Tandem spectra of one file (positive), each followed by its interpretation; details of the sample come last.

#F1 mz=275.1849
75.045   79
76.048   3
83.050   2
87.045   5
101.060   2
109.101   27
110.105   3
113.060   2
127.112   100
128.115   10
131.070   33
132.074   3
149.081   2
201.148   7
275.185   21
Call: Ion formula C14H27O5+; adduct and structure open. RT 3.7 min.
Assigned peaks: 75.045: C3H7O2+; 87.045: C4H7O2+; 109.101: C8H13+; 127.112: C8H15O+; 131.070: C6H11O3+; 201.148: C11H21O3+ (C3H6O2 lost); 275.185: C14H27O5+ precursor

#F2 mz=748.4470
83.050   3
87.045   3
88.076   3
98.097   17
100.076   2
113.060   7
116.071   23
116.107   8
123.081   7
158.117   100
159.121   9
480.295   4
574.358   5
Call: Ion C37H66NO14+, likely [M+H]+ of C37H65NO14; structure open. Class: Organooxygen compounds. RT 3.4 min.
Ranked candidates for C37H65NO14 [M+H]+: erythromycin E, CCC1OC(=O)C2COC3(CC(C)(OC)C(O)C(C)O3)OC2C(C)C(OC2OC(C)CC(N(C)C)C2O)C(C)(O)CC(C)C(=O)C(C)C(O)C1(C)O (0.49); other (0.51)
Assigned peaks: 98.097: C6H12N+; 113.060: C6H9O2+; 116.071: C5H10NO2+; 116.107: C6H14NO+; 158.117: C8H16NO2+; 480.295: C26H42NO7+; 574.358: C29H52NO10+

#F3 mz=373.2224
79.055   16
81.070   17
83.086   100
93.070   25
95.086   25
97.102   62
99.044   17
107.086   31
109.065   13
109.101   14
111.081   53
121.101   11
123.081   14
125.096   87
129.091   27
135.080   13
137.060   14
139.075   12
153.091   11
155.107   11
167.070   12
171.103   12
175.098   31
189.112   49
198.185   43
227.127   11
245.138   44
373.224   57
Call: Precursor ion composition C19H33O7+; no structure assigned. RT 3.6 min.
Assigned peaks: 79.055: C6H7+; 81.070: C6H9+; 83.086: C6H11+; 93.070: C7H9+; 95.086: C7H11+; 97.102: C7H13+; 99.044: C5H7O2+; 107.086: C8H11+; 109.065: C7H9O+; 109.101: C8H13+; 111.081: C7H11O+; 121.101: C9H13+; 129.091: C7H13O2+; 135.080: C9H11O+; 137.060: C8H9O2+; 139.075: C8H11O2+; 153.091: C9H13O2+; 155.107: C9H15O2+; 167.070: C9H11O3+; 171.103: C9H15O3+; 175.098: C8H15O4+; 189.112: C9H17O4+; 227.127: C12H19O4+; 245.138: C12H21O5+; 373.224: C19H33O7+ precursor

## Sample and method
Listed for the study as a whole: Homo sapiens, environmental samples
Instrument: Orbitrap (Q-Exactive)
Preparation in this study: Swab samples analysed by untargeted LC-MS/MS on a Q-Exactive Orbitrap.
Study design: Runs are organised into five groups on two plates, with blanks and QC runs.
Run details: material: swab
